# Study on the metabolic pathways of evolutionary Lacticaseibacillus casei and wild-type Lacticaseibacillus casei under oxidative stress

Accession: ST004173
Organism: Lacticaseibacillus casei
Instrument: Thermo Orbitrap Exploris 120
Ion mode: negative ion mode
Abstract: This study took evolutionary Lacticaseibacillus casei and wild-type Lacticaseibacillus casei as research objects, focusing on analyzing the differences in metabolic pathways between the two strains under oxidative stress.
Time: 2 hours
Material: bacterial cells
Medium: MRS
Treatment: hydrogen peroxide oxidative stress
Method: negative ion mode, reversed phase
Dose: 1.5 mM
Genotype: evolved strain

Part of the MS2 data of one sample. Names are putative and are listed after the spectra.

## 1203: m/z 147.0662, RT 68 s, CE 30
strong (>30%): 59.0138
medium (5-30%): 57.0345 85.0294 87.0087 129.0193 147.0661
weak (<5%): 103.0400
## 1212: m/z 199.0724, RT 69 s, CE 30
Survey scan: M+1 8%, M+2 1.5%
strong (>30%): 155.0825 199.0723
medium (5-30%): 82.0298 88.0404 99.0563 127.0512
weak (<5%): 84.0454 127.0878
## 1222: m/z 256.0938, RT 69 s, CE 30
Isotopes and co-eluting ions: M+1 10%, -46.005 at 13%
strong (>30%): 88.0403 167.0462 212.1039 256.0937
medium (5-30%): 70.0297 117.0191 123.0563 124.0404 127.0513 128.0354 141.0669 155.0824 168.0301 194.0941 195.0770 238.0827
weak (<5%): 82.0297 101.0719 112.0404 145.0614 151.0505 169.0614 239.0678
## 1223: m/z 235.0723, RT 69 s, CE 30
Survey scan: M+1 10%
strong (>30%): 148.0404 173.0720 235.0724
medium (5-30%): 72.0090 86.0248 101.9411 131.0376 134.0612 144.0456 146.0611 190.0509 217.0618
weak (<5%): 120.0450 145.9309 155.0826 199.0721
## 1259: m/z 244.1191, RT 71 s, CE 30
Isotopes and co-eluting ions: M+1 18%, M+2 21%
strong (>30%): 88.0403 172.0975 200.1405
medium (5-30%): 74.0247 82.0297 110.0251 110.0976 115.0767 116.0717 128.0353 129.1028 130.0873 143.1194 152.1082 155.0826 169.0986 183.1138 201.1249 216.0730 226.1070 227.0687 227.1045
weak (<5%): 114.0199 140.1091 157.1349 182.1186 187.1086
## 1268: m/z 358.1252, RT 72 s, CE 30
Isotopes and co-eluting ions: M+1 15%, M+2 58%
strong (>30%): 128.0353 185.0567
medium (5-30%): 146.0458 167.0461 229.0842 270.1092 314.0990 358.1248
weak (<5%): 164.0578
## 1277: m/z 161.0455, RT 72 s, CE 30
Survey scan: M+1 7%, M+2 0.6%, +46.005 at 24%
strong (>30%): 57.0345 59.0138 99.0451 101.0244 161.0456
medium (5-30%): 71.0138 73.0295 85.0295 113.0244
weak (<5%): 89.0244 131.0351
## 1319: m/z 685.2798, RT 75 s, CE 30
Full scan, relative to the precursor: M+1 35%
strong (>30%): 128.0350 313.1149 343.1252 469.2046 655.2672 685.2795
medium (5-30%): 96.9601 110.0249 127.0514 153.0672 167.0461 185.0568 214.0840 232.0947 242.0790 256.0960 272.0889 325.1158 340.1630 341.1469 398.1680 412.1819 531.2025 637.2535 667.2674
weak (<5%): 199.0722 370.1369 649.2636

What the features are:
1203 (147.0662): Ion formula C6H11O4-; adduct and structure open.
Peaks:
  147.0661: C6H11O4- precursor
  87.0087: C3H3O3- (C3H8O lost)
  85.0294: C4H5O2- (C2H6O2 lost)
  59.0138: C2H3O2- (C4H8O2 lost)
  57.0345: C3H5O- (C3H6O3 lost)
1212 (199.0724): Ion formula C8H11N2O4-; adduct and structure open. Likely class: Carboxylic acids and derivatives.
Peaks:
  199.0723: C8H11N2O4- precursor
  155.0825: C7H11N2O2- (CO2 lost)
  127.0512: C5H7N2O2- (C3H4O2 lost)
  99.0563: C4H7N2O-
  88.0404: C3H6NO2-
  82.0298: C4H4NO-
1222 (256.0938): Ion formula C10H14N3O5-; adduct and structure open. (p = 1.00).
Peaks:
  256.0937: C10H14N3O5- precursor
  239.0678: C10H11N2O5- (NH3 lost)
  238.0827: C10H12N3O4- (H2O lost)
  212.1039: C9H14N3O3- (CO2 lost)
  195.0770: C9H11N2O3- (CH3NO2 lost)
  194.0941: C9H12N3O2- (CH2O3 lost)
  168.0301: C7H6NO4- (C3H8N2O lost)
  167.0462: C7H7N2O3- (C3H7NO2 lost)
  155.0824: C7H11N2O2-
  145.0614: C5H9N2O3-
  141.0669: C6H9N2O2-
  128.0354: C5H6NO3-
  127.0513: C5H7N2O2-
  124.0404: C6H6NO2-
  123.0563: C6H7N2O-
  117.0191: C4H5O4-
  101.0719: C4H9N2O-
  88.0403: C3H6NO2-
  70.0297: C3H4NO-
1223 (235.0723): Ion C11H11N2O4-, likely [M-H]- of C11H12N2O4; structure open. (p = 1.00).
Chance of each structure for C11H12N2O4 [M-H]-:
  36% Formylkynurenine, NC(CC(=O)c1ccccc1NC=O)C(=O)O
  24% 3-(3-hydroxy-2-oxo-2,3-dihydro-1H-indol-3-yl)-alanine, NC(CC1(O)C(=O)Nc2ccccc21)C(=O)O
  10% 2-amino-3-(1-hydroxy-2-oxo-3H-indol-3-yl)propanoic acid, NC(CC1C(=O)N(O)c2ccccc21)C(=O)O
  9% O=C(O)C1CC2(O)c3ccccc3NC2(O)N1
  8% O=C(O)C1CC2c3ccccc3N(O)C2(O)N1
  13% not listed
Peaks:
  235.0724: C11H11N2O4- precursor
  217.0618: C11H9N2O3- (H2O lost)
  190.0509: C10H8NO3- (CH3NO lost)
  173.0720: C10H9N2O- (CH2O3 lost)
  148.0404: C8H6NO2- (C3H5NO2 lost)
  146.0611: C9H8NO- (C2H3NO3 lost)
  144.0456: C9H6NO- (C2H5NO3 lost)
  134.0612: C8H8NO-
  86.0248: C3H4NO2-
  72.0090: C2H2NO2-
1259 (244.1191): Ion C11H18NO5-, likely [M-H]- of C11H19NO5; structure open. Likely class: Carboxylic acids and derivatives.
Peaks:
  182.1186: C10H16NO2- (CH2O3 lost)
  172.0975: C8H14NO3- (C3H4O2 lost)
  152.1082: C9H14NO- (C2H4O4 lost)
  140.1091: C8H14NO-
  130.0873: C6H12NO2-
  128.0353: C5H6NO3-
  116.0717: C5H10NO2-
  115.0767: C6H11O2-
  110.0976: C7H12N-
  110.0251: C5H4NO2-
  88.0403: C3H6NO2-
  82.0297: C4H4NO-
  74.0247: C2H4NO2-
1268 (358.1252): Ion C14H20N3O8-, likely [M-H]- of C14H21N3O8; structure open. Likely class: Polypeptides. (p = 0.97).
Chance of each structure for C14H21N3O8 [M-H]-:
  19% CC(O)C(NC(=O)C1CCC(=O)N1)C(=O)NC(CCC(=O)O)C(=O)O (in silico)
  81% not listed
Peaks:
  358.1248: C14H20N3O8- precursor
  314.0990: C12H16N3O7- (C2H4O lost)
  270.1092: C11H16N3O5- (C3H4O3 lost)
  185.0567: C7H9N2O4-
  167.0461: C7H7N2O3-
  146.0458: C5H8NO4-
  128.0353: C5H6NO3-
1277 (161.0455): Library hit: Meglutol; C6H10O5; [M-H]-; CC(O)(CC(=O)O)CC(=O)O. A positional isomer or stereoisomer could give the same spectrum. Compound class: Lipids and lipid-like molecules / Fatty Acyls.
Peaks:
  161.0456: C6H9O5- precursor
  101.0244: C4H5O3- from *C(C)(O)CC(=O)O
  99.0451: C5H7O2- (CH2O3 lost)
  73.0295: C3H5O2- (C3H4O3 lost)
  59.0138: C2H3O2- acetate or sugar cross-ring ion
  57.0345: C3H5O-
1319 (685.2798): Level 4: C35H43FN2O11 | [M-H]-.
Peaks:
  685.2795: C35H42FN2O11- precursor
  667.2674: C35H40FN2O10- (H2O lost)
  655.2672: C34H40FN2O10- (CH2O lost)
  637.2535: C34H39NO11-•
  412.1819: C16H30NO11-
  398.1680: C27H23FO2-•
  341.1469: C23H18FN2-
  325.1158: C15H19NO7-•
  272.0889: C19H11FN-
  242.0790: C11H14O6-•
  214.0840: C10H14O5-•
  199.0722: C8H11N2O4-
  185.0568: C7H9N2O4-
  167.0461: C7H7N2O3-
  128.0350: C5H6NO3-
